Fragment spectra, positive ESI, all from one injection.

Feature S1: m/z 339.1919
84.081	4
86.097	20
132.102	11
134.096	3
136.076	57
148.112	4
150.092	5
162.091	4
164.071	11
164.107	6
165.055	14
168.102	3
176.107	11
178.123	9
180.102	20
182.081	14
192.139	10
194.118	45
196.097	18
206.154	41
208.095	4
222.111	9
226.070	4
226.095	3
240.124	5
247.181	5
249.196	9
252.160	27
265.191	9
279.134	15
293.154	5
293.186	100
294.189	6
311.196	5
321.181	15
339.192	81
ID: C17H27N2O5+; most likely C17H26N2O5 as [M+H]+. No structure assigned. Estimated probability 0.87. It comes off at 3.9 min.
Annotated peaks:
  339.192 precursor
  321.181 C17H25N2O4+ loss of H2O
  311.196 C16H27N2O4+ loss of CO
  293.186 C16H25N2O3+ loss of CH2O2
  279.134 C14H19N2O4+ loss of C3H8O
  265.191 C15H25N2O2+ loss of C2H2O3
  252.160 C14H22NO3+ loss of C3H5NO2
  249.196 C15H25N2O+ loss of C2H2O4
  247.181 C15H23N2O+ loss of C2H4O4
  240.124 C12H18NO4+ loss of C5H9NO
  206.154 C13H20NO+
  196.097 C10H14NO3+
  194.118 C11H16NO2+
  192.139 C12H18NO+
  182.081 C9H12NO3+
  180.102 C10H14NO2+
  178.123 C11H16NO+
  176.107 C11H14NO+
  165.055 C9H9O3+
  164.107 C10H14NO+
  164.071 C9H10NO2+
  150.092 C9H12NO+
  148.112 C10H14N+
  136.076 C8H10NO+
  132.102 C6H14NO2+
  86.097 C5H12N+

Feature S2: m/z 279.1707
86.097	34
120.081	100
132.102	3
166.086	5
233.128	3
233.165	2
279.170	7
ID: Ion formula C15H23N2O3+; adduct and structure open. Class: Carboxylic acids and derivatives. Estimated probability 1.00. It comes off at 3.8 min.
Annotated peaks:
  279.170 precursor
  166.086 C9H12NO2+
  120.081 C8H10N+
  86.097 C5H12N+

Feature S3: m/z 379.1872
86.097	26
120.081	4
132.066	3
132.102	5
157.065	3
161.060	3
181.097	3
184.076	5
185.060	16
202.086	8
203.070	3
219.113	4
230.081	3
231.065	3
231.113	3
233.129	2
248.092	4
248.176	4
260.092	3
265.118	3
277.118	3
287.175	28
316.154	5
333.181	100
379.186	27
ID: C19H27N2O6+; most likely C19H26N2O6 as [M+H]+. No structure assigned. Estimated probability 0.77. It comes off at 3.3 min.
Annotated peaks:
  379.186 precursor
  333.181 C18H25N2O4+ loss of CH2O2
  316.154 C18H22NO4+ loss of CH5NO2
  287.175 C17H23N2O2+ loss of C2H4O4
  219.113 C12H15N2O2+
  202.086 C12H12NO2+
  185.060 C12H9O2+
  184.076 C12H10NO+
  132.102 C6H14NO2+
  120.081 C8H10N+
  86.097 C5H12N+

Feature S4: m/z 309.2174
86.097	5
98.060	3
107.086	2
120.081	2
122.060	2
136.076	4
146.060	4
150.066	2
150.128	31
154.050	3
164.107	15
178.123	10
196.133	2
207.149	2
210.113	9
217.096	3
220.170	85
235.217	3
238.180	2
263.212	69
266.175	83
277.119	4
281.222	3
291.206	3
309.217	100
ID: C17H29N2O3+; most likely C17H28N2O3 as [M+H]+. No structure assigned. Class: Carboxylic acids and derivatives. Estimated probability 0.81. It comes off at 4.0 min.
Annotated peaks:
  309.217 precursor
  291.206 C17H27N2O2+ loss of H2O
  266.175 C15H24NO3+ loss of C2H5N
  263.212 C16H27N2O+ loss of CH2O2
  220.170 C14H22NO+ loss of C3H7NO2
  210.113 C11H16NO3+ loss of C6H13N
  178.123 C11H16NO+
  164.107 C10H14NO+
  150.128 C10H16N+
  146.060 C9H8NO+
  136.076 C8H10NO+
  86.097 C5H12N+

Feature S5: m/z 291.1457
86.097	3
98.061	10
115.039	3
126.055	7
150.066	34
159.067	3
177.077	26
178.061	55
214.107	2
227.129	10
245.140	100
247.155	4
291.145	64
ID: C14H19N4O3+; most likely C14H18N4O3 as [M+H]+. No structure assigned. Class: Carboxylic acids and derivatives. Estimated probability 0.98. It comes off at 3.9 min.
Annotated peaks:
  291.145 precursor
  247.155 C13H19N4O+ loss of CO2
  245.140 C13H17N4O+ loss of CH2O2
  227.129 C13H15N4+ loss of CH2O2 + H2O
  178.061 C8H8N3O2+
  177.077 C8H9N4O+
  150.066 C7H8N3O+
  126.055 C6H8NO2+
  98.061 C5H8NO+

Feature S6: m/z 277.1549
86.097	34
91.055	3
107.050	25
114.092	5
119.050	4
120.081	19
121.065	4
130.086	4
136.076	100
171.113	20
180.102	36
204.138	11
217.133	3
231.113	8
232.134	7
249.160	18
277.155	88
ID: [M+H]+ of C15H20N2O3. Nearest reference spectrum Cyclo(Tyr-Leu), CC(C)CC1NC(=O)C(Cc2ccc(O)cc2)NC1=O; the fit is partial, so an isomer is as likely. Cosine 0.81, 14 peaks. It comes off at 3.2 min.
Annotated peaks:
  277.155 precursor
  249.160 C14H21N2O2+ loss of CO
  232.134 C14H18NO2+ loss of CH3NO
  204.138 C13H18NO+ loss of C2H3NO2
  171.113 C8H15N2O2+
  136.076 C8H10NO+
  121.065 C8H9O+
  119.050 C8H7O+
  114.092 C6H12NO+
  107.050 C7H7O+
  91.055 C7H7+
  86.097 C5H12N+

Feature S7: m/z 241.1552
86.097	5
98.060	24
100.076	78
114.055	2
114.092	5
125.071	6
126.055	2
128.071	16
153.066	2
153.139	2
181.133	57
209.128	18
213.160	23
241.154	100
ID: C12H21N2O3+; most likely C12H20N2O3 as [M+H]+. No structure assigned. Class: Carboxylic acids and derivatives. Estimated probability 0.85. It comes off at 3.8 min.
Annotated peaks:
  241.154 precursor
  213.160 C11H21N2O2+ loss of CO
  209.128 C11H17N2O2+ loss of CH4O
  181.133 C10H17N2O+ loss of C2H4O2
  128.071 C6H10NO2+
  125.071 C6H9N2O+
  114.092 C6H12NO+
  100.076 C5H10NO+
  98.060 C5H8NO+
  86.097 C5H12N+
Structure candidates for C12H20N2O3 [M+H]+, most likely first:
  Gallaecimonamide B, COC12CCCN1C(=O)C(CC(C)C)NC2=O (0.21)
  Methylcordysinin A, COC1CCC2C(=O)NC(CC(C)C)C(=O)N12 (0.13)
  something else (0.66)

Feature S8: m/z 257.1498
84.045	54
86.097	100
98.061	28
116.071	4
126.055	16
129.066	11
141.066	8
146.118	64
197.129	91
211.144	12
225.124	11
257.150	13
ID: C12H21N2O4+; most likely C12H20N2O4 as [M+H]+. No structure assigned. Class: Carboxylic acids and derivatives. Estimated probability 0.70. It comes off at 3.7 min.
Annotated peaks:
  257.150 precursor
  225.124 C11H17N2O3+ loss of CH4O
  211.144 C11H19N2O2+ loss of CH2O2
  197.129 C10H17N2O2+ loss of C2H4O2
  146.118 C7H16NO2+
  141.066 C6H9N2O2+
  129.066 C5H9N2O2+
  126.055 C6H8NO2+
  116.071 C5H10NO2+
  98.061 C5H8NO+
  86.097 C5H12N+
  84.045 C4H6NO+
Structure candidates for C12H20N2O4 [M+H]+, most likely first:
  Pyroglutamylleucine methyl ester, COC(=O)C(CC(C)C)NC(=O)C1CCC(=O)N1 (0.18)
  something else (0.82)

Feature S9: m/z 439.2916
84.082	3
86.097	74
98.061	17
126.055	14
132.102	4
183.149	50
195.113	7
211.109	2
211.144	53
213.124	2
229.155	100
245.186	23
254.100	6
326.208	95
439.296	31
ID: C22H39N4O5+; most likely C22H38N4O5 as [M+H]+. No structure assigned. Class: Polypeptides. Estimated probability 1.00. It comes off at 3.2 min.
Annotated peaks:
  439.296 precursor
  326.208 C16H28N3O4+
  245.186 C12H25N2O3+
  229.155 C11H21N2O3+
  211.144 C11H19N2O2+
  195.113 C10H15N2O2+
  183.149 C10H19N2O+
  132.102 C6H14NO2+
  126.055 C6H8NO2+
  98.061 C5H8NO+
  86.097 C5H12N+
Structure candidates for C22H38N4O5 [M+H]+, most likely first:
  CC(C)CC(N)C(=O)N1CCCC1C(=O)N1CCCC1C(=O)NC(CC(C)C)C(=O)O (0.12)
  CCC(C)C(NC(=O)C1CCCN1C(=O)C1CCCN1C(=O)C(N)CC(C)C)C(=O)O (in silico) (0.07)
  CCC(C)C(N)C(=O)N1CCCC1C(=O)N1CCCC1C(=O)NC(C(=O)O)C(C)CC (in silico) (0.04)
  something else (0.77)

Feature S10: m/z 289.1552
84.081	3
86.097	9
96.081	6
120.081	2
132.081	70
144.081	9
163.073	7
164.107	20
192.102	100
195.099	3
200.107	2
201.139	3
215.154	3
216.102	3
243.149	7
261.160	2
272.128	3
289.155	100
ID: C16H21N2O3+; most likely C16H20N2O3 as [M+H]+. No structure assigned. Class: Carboxylic acids and derivatives. Estimated probability 0.82. It comes off at 3.2 min.
Annotated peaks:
  289.155 precursor
  243.149 C15H19N2O+ loss of CH2O2
  192.102 C11H14NO2+ loss of C5H7NO
  164.107 C10H14NO+
  144.081 C10H10N+
  132.081 C9H10N+
  96.081 C6H10N+
  86.097 C5H12N+

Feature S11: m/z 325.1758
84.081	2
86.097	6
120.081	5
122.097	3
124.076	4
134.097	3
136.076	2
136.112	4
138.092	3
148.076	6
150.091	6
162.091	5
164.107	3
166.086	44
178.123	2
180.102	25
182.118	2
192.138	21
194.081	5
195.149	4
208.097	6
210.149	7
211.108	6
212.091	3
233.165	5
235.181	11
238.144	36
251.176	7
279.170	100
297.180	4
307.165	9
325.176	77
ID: Ion formula C16H25N2O5+; adduct and structure open. Class: Carboxylic acids and derivatives. Estimated probability 0.93. It comes off at 3.7 min.
Annotated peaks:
  325.176 precursor
  307.165 C16H23N2O4+ loss of H2O
  279.170 C15H23N2O3+ loss of CH2O2
  251.176 C14H23N2O2+ loss of C2H2O3
  238.144 C13H20NO3+ loss of C3H5NO2
  235.181 C14H23N2O+ loss of C2H2O4
  233.165 C14H21N2O+ loss of C2H4O4
  211.108 C10H15N2O3+
  210.149 C12H20NO2+
  208.097 C11H14NO3+
  194.081 C10H12NO3+
  192.138 C12H18NO+
  180.102 C10H14NO2+
  166.086 C9H12NO2+
  162.091 C10H12NO+
  150.091 C9H12NO+
  148.076 C9H10NO+
  124.076 C7H10NO+
  120.081 C8H10N+
  86.097 C5H12N+

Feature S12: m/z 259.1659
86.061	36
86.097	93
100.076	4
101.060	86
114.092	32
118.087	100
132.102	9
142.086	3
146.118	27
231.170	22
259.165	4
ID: C12H23N2O4+; most likely C12H22N2O4 as [M+H]+. No structure assigned. Class: Carboxylic acids and derivatives. Estimated probability 0.91. It comes off at 3.7 min.
Annotated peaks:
  259.165 precursor
  231.170 C11H23N2O3+ loss of CO
  146.118 C7H16NO2+
  132.102 C6H14NO2+
  118.087 C5H12NO2+
  114.092 C6H12NO+
  101.060 C5H9O2+
  86.097 C5H12N+
  86.061 C4H8NO+

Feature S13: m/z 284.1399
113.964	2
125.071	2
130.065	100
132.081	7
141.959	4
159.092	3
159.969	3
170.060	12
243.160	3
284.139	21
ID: Putatively cyclo(L-Trp-L-Pro) (C16H17N3O2, [M+H]+): c1[nH]c2ccccc2c1CC1NC(=O)C2CCCN2C1=O. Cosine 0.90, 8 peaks. It comes off at 3.9 min.
Annotated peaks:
  284.139 precursor
  170.060 C11H8NO+
  159.092 C10H11N2+ tryptophan immonium
  132.081 C9H10N+
  130.065 C9H8N+ indolylmethyl (quinolinium)
  125.071 C6H9N2O+

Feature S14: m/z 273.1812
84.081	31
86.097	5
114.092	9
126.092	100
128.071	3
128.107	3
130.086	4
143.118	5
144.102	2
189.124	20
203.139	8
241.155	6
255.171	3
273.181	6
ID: C13H25N2O4+; most likely C13H24N2O4 as [M+H]+. No structure assigned. Class: Carboxylic acids and derivatives. Estimated probability 0.97. It comes off at 3.2 min.
Annotated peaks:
  273.181 precursor
  241.155 C12H21N2O3+ loss of CH4O
  203.139 C9H19N2O3+ loss of C4H6O
  189.124 C8H17N2O3+ loss of C5H8O
  143.118 C7H15N2O+
  126.092 C7H12NO+
  114.092 C6H12NO+
  86.097 C5H12N+
  84.081 C5H10N+
Structure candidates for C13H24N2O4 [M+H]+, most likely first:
  CCCCC(=O)NC(CCCCNC(C)=O)C(=O)O (in silico) (0.15)
  2-acetamido-6-(pentanoylamino)hexanoic acid, CCCCC(=O)NCCCCC(NC(C)=O)C(=O)O (0.10)
  CC(=O)NCCCCC(NC(=O)CC(C)C)C(=O)O (in silico) (0.03)
  something else (0.72)

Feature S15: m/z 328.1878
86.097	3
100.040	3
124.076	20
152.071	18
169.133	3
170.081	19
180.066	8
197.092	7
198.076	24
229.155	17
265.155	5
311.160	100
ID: Ion formula C15H26N3O5+; adduct and structure open. Class: Carboxylic acids and derivatives. Estimated probability 0.99. It comes off at 3.4 min.
Annotated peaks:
  311.160 C15H23N2O5+ loss of NH3
  265.155 C14H21N2O3+ loss of CH5NO2
  229.155 C11H21N2O3+ loss of C4H5NO2
  198.076 C9H12NO4+
  197.092 C9H13N2O3+
  180.066 C9H10NO3+
  170.081 C8H12NO3+
  152.071 C8H10NO2+
  124.076 C7H10NO+

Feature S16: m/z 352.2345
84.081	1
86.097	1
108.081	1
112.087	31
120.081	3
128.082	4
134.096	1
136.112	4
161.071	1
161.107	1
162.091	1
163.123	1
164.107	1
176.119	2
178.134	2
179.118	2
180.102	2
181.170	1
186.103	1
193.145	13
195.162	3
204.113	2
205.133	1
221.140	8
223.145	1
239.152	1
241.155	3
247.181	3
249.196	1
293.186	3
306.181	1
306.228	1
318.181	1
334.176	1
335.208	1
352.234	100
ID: Ion formula C17H30N5O3+; adduct and structure open. Class: Carboxylic acids and derivatives. Estimated probability 0.98. It comes off at 3.4 min.
Annotated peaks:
  352.234 precursor
  335.208 C17H27N4O3+ loss of NH3
  293.186 C16H25N2O3+ loss of CH5N3
  249.196 C15H25N2O+
  247.181 C15H23N2O+
  241.155 C12H21N2O3+
  204.113 C11H14N3O+
  193.145 C10H17N4+
  180.102 C10H14NO2+
  179.118 C10H15N2O+
  178.134 C10H16N3+
  176.119 C10H14N3+
  161.107 C10H13N2+
  161.071 C9H9N2O+
  136.112 C9H14N+
  128.082 C5H10N3O+
  120.081 C8H10N+
  112.087 C5H10N3+

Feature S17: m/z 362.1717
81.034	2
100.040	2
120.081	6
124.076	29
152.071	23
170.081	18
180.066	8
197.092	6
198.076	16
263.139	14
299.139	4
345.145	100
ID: Ion formula C18H24N3O5+; adduct and structure open. Class: Carboxylic acids and derivatives. Estimated probability 0.99. It comes off at 3.7 min.
Annotated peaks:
  345.145 C18H21N2O5+ loss of NH3
  299.139 C17H19N2O3+ loss of CH5NO2
  263.139 C14H19N2O3+ loss of C4H5NO2
  198.076 C9H12NO4+
  197.092 C9H13N2O3+
  180.066 C9H10NO3+
  170.081 C8H12NO3+
  152.071 C8H10NO2+
  124.076 C7H10NO+
  120.081 C8H10N+

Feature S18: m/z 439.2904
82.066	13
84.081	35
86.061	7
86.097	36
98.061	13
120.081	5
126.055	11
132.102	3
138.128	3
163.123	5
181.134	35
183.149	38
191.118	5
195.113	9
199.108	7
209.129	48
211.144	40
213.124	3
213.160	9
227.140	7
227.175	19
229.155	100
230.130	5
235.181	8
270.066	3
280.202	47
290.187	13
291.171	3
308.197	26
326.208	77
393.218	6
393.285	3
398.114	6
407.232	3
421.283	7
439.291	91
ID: C22H39N4O5+; most likely C22H38N4O5 as [M+H]+. No structure assigned. Estimated probability 0.92. It comes off at 3.8 min.
Annotated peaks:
  439.291 precursor
  421.283 C22H37N4O4+ loss of H2O
  326.208 C16H28N3O4+
  308.197 C16H26N3O3+
  290.187 C16H24N3O2+
  280.202 C15H26N3O2+
  235.181 C14H23N2O+
  230.130 C13H16N3O+
  229.155 C11H21N2O3+
  227.175 C12H23N2O2+
  227.140 C11H19N2O3+
  213.160 C11H21N2O2+
  211.144 C11H19N2O2+
  209.129 C11H17N2O2+
  199.108 C9H15N2O3+
  195.113 C10H15N2O2+
  191.118 C11H15N2O+
  183.149 C10H19N2O+
  181.134 C10H17N2O+
  163.123 C10H15N2+
  126.055 C6H8NO2+
  120.081 C8H10N+
  98.061 C5H8NO+
  86.097 C5H12N+
  86.061 C4H8NO+
  84.081 C5H10N+
  82.066 C5H8N+

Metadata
Organism: Alteromonas
Instrument: Q Exactive
Sample metadata: genotype: wild type; method: native ESI with post-column iron addition; extract: PPL SPE, acidified to pH 2; medium: iron-supplemented medium
Title: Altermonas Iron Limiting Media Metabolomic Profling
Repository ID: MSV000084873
